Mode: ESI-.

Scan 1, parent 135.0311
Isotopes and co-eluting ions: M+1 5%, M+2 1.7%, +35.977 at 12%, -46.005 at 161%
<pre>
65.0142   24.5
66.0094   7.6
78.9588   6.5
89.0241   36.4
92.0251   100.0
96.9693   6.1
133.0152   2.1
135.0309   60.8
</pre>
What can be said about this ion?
Ion formula C5H3N4O-; adduct and structure open. (p = 0.99). Elutes at 108 s. Energy setting: 35.
Peak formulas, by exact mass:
65.0142 = C3HN2- (C2H2N2O lost)
92.0251 = C4H2N3- (HNCO lost)
135.0309 = precursor

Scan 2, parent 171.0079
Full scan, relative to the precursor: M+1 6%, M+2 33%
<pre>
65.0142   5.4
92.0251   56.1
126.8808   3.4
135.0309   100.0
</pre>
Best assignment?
Ion formula C5H4ClN4O-; adduct and structure open. (p = 1.00). Elutes at 109 s. Energy setting: 35.
Peak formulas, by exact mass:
65.0142 = C3HN2-
92.0251 = C4H2N3- (CH2ClNO lost)
135.0309 = C5H3N4O- (HCl lost)
Candidates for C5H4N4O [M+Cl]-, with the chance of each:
30% Hypoxanthine, Oc1ncnc2nc[nH]c12
70% other

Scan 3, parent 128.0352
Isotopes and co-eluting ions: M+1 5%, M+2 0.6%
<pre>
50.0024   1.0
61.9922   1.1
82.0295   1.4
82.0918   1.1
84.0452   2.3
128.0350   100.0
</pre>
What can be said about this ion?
Ion formula C5H6NO3-; adduct and structure open. (p = 0.95). Elutes at 124 s. Energy setting: 35.
Peak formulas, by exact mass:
82.0295 = C4H4NO- (CH2O2 lost)
84.0452 = C4H6NO- (CO2 lost)
128.0350 = precursor

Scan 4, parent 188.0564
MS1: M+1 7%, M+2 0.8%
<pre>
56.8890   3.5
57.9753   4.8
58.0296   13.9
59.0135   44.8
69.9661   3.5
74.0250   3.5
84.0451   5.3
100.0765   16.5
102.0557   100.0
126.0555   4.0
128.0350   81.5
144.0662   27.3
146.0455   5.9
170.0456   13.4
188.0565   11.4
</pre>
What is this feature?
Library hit: N-acetyl-dl-glutamic acid; C7H11NO5; [M-H]-; CC(=O)NC(CCC(=O)O)C(=O)O. Elutes at 135 s. Energy setting: 35.
Peak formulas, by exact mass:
58.0296 = C2H4NO-
59.0135 = C2H3O2- acetate or sugar cross-ring ion
84.0451 = C4H6NO-
100.0765 = C5H10NO- (C2O4 lost)
102.0557 = C4H8NO2- (C3H2O3 lost)
126.0555 = C6H8NO2- (CH2O3 lost)
128.0350 = C5H6NO3- from *CC(NC(C)=O)C(=O)O
144.0662 = C6H10NO3- (CO2 lost)
146.0455 = C5H8NO4- (C2H2O lost)
170.0456 = C7H8NO4- (H2O lost)
188.0565 = precursor

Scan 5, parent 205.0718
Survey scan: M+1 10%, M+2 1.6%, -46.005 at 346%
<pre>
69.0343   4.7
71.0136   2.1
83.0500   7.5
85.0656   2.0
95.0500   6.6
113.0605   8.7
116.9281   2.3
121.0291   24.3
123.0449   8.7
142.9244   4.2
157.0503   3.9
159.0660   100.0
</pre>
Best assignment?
Ion formula C8H13O6-; adduct and structure open. (p = 1.00). Elutes at 136 s. Energy setting: 35.
Peak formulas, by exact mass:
69.0343 = C4H5O-
83.0500 = C5H7O-
95.0500 = C6H7O-
113.0605 = C6H9O2- (C2H4O4 lost)
121.0291 = C7H5O2- (CH8O4 lost)
123.0449 = C7H7O2- (CH6O4 lost)
159.0660 = C7H11O4- (CH2O2 lost)

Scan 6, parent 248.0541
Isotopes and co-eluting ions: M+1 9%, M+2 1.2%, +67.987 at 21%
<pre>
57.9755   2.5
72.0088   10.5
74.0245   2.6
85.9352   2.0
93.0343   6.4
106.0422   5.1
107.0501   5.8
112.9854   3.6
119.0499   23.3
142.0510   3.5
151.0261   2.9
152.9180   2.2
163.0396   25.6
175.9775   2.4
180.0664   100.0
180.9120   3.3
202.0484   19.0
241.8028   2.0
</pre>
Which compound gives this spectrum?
Ion formula C10H11NNaO5-; adduct and structure open. Likely class: Carboxylic acids and derivatives. This ion alone may not settle the call. (p = 0.93). Elutes at 149 s. Energy setting: 35.
Peak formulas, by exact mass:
72.0088 = C2H2NO2-
93.0343 = C6H5O-
107.0501 = C7H7O-
119.0499 = C8H7O-
163.0396 = C9H7O3- (CH4NNaO2 lost)
180.0664 = C9H10NO3- (CHNaO2 lost)
202.0484 = C9H9NNaO3- (CH2O2 lost)

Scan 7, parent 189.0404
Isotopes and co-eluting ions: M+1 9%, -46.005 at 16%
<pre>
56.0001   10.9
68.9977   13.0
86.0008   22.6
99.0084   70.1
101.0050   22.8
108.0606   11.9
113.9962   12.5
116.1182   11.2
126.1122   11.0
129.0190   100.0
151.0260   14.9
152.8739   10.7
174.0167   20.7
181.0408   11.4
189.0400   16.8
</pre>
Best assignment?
Ion formula C7H9O6-; adduct and structure open. (p = 0.99). Elutes at 149 s. Energy setting: 35.
Peak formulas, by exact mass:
68.9977 = C3HO2-
99.0084 = C4H3O3- (C3H6O3 lost)
113.9962 = C4H2O4-•
129.0190 = C5H5O4- (C2H4O2 lost)
174.0167 = C6H6O6-•
189.0400 = precursor

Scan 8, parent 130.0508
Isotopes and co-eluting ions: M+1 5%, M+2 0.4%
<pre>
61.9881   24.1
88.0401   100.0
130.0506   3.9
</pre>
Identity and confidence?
Ion formula C5H8NO3-; adduct and structure open. (p = 0.92). Elutes at 154 s. Energy setting: 35.
Peak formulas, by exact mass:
88.0401 = C3H6NO2- (C2H2O lost)
130.0506 = precursor

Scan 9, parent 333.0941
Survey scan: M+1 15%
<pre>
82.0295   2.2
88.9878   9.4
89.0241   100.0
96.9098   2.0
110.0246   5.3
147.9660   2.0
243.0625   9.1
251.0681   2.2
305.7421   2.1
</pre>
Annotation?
Ion C12H17N2O9-, likely [M-H]- of C12H18N2O9; structure open. (p = 0.82). Elutes at 157 s. Energy setting: 35.
Peak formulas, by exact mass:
88.9878 = C2HO4-
89.0241 = C3H5O3-
110.0246 = C5H4NO2-
243.0625 = C9H11N2O6- (C3H6O3 lost)

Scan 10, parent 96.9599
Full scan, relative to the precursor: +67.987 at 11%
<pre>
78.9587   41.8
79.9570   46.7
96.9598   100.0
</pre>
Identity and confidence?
Ion formula HO4S-; adduct and structure open. May be an in-source fragment. (p = 0.93). Elutes at 161 s. Energy setting: 35.

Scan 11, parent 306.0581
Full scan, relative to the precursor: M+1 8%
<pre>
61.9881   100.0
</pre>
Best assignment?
Level 4: C9H12N3O9-. Elutes at 166 s. Energy setting: 35.

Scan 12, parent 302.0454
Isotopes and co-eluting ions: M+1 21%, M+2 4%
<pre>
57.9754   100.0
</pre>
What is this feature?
Tentative composition C10H12N3O6S-. (p = 0.67). Elutes at 167 s. Energy setting: 35.
Peak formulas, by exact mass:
57.9754 = CNS-

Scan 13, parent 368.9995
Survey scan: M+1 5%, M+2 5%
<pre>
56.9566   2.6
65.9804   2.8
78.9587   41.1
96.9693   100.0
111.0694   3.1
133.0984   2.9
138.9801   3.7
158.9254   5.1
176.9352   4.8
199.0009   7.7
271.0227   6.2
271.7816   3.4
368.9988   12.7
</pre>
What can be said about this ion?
Ion C7H15O13P2-, likely [M-H]- of C7H16O13P2; structure open. (p = 0.99). Elutes at 178 s. Energy setting: 35.
Peak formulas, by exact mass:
78.9587 = O3P-
96.9693 = H2O4P-
199.0009 = C4H8O7P-
271.0227 = C7H12O9P- (H3PO4 lost)
368.9988 = precursor
Candidates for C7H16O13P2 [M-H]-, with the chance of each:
15% sedoheptulose 1,7-bisphosphate, O=C(COP(=O)(O)O)C(O)C(O)C(O)C(O)COP(=O)(O)O
9% O=P(O)(O)OCC1OC(O)(COP(=O)(O)O)C(O)C(O)C1O (in silico)
6% O=C(CO)C(O)C(O)C(O)C(O)COP(=O)(O)OP(=O)(O)O
4% glycero-manno-heptose 1,7-bisphosphate, O=P(O)(O)OCC(O)C1OC(OP(=O)(O)O)C(O)C(O)C1O
66% other

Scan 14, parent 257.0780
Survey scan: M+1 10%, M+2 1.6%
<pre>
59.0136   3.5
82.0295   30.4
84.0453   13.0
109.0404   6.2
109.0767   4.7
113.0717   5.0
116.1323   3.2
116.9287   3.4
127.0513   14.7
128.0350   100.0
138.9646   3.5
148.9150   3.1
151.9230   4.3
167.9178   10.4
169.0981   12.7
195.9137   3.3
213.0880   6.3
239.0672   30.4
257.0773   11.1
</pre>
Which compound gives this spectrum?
Ion formula C10H13N2O6-; adduct and structure open. (p = 1.00). Elutes at 188 s. Energy setting: 35.
Peak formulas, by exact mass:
82.0295 = C4H4NO-
84.0453 = C4H6NO-
109.0404 = C5H5N2O-
109.0767 = C6H9N2-
113.0717 = C5H9N2O-
127.0513 = C5H7N2O2-
128.0350 = C5H6NO3-
169.0981 = C8H13N2O2- (C2O4 lost)
213.0880 = C9H13N2O4- (CO2 lost)
239.0672 = C10H11N2O5- (H2O lost)
257.0773 = precursor

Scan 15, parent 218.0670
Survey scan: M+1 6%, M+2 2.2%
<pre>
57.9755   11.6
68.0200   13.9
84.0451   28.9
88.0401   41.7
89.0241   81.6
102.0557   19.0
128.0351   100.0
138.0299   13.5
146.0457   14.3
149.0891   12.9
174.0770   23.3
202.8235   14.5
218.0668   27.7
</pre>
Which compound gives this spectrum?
Ion formula C8H12NO6-; adduct and structure open. (p = 0.98). Elutes at 199 s. Energy setting: 35.
Peak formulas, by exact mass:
84.0451 = C4H6NO-
88.0401 = C3H6NO2-
89.0241 = C3H5O3-
102.0557 = C4H8NO2-
128.0351 = C5H6NO3- (C3H6O3 lost)
146.0457 = C5H8NO4- (C3H4O2 lost)
174.0770 = C7H12NO4- (CO2 lost)
218.0668 = precursor

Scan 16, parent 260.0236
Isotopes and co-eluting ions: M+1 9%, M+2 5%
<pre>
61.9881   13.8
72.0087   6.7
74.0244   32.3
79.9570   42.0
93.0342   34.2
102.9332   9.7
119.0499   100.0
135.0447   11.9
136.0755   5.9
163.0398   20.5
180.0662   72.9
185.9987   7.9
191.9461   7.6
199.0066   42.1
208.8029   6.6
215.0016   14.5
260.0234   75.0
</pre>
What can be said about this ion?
Ion formula C9H10NO6S-; adduct and structure open. Likely class: Carboxylic acids and derivatives. (p = 1.00). Elutes at 231 s. Energy setting: 35.
Peak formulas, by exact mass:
72.0087 = C2H2NO2-
74.0244 = C2H4NO2-
93.0342 = C6H5O-
119.0499 = C8H7O-
135.0447 = C8H7O2-
136.0755 = C8H10NO-
163.0398 = C9H7O3- (H3NO3S lost)
180.0662 = C9H10NO3- (SO3 lost)
199.0066 = C8H7O4S- (CH3NO2 lost)
215.0016 = C8H7O5S- (CH3NO lost)
260.0234 = precursor

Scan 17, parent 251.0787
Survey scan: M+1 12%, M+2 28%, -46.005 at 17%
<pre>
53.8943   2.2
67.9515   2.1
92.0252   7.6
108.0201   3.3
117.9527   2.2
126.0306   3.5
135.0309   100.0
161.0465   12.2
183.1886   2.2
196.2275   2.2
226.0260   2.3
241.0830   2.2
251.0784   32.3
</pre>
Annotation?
[M-H]-, C10H12N4O4, O=c1[nH]cnc2c1ncn2C1CC(O)C(CO)O1, Deoxyinosine [level 2]. Elutes at 249 s. Energy setting: 35.
Peak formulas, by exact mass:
92.0252 = C4H2N3-
108.0201 = C4H2N3O-
126.0306 = C4H4N3O2-
135.0309 = C5H3N4O- from *n1cnc2c(=O)[nH]cnc21
161.0465 = C7H5N4O- (C3H6O3 lost)
251.0784 = precursor

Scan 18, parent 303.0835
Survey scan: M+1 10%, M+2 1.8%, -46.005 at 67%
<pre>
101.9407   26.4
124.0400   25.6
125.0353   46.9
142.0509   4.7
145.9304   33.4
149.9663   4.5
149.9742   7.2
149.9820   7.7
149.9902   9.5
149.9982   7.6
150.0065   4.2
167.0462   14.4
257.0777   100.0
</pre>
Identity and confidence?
Ion formula C11H15N2O8-; adduct and structure open. (p = 1.00). Elutes at 251 s. Energy setting: 35.
Peak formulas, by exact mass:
124.0400 = C6H6NO2-
125.0353 = C5H5N2O2-
142.0509 = C6H8NO3-
167.0462 = C7H7N2O3-
257.0777 = C10H13N2O6- (CH2O2 lost)

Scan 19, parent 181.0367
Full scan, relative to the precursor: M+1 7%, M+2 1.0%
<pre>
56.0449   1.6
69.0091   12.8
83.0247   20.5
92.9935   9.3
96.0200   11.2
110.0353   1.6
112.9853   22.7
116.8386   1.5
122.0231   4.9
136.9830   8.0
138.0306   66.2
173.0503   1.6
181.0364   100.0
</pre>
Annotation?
Ion formula C6H5N4O3-; adduct and structure open. (p = 0.98). Elutes at 253 s. Energy setting: 35.
Peak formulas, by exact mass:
69.0091 = C2HN2O-
83.0247 = C3H3N2O- (C3H2N2O2 lost)
96.0200 = C3H2N3O- (C3H3NO2 lost)
138.0306 = C5H4N3O2- (HNCO lost)
181.0364 = precursor

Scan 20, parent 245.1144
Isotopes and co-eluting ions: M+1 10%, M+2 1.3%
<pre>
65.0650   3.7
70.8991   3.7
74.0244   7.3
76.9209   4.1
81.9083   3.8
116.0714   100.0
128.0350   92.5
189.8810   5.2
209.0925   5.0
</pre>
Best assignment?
Ion formula C10H17N2O5-; adduct and structure open. Likely class: Carboxylic acids and derivatives. (p = 1.00). Elutes at 262 s. Energy setting: 35.
Peak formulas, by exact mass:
74.0244 = C2H4NO2-
116.0714 = C5H10NO2-
128.0350 = C5H6NO3-
209.0925 = C10H13N2O3- (2 H2O lost)

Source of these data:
Species: Homo sapiens
Acquired on: Thermo Fusion Tribrid Orbitrap
Clinical group: ulcerative colitis
Material: colon biopsy
Treatment: before FMT-AID
Sample: sample source: Biopsy; chromatography: Reversed phase; ACQUITY UPLC CSH C18 (100 x 1 mm, 1.7 um); factor: Pre-FMT
Title: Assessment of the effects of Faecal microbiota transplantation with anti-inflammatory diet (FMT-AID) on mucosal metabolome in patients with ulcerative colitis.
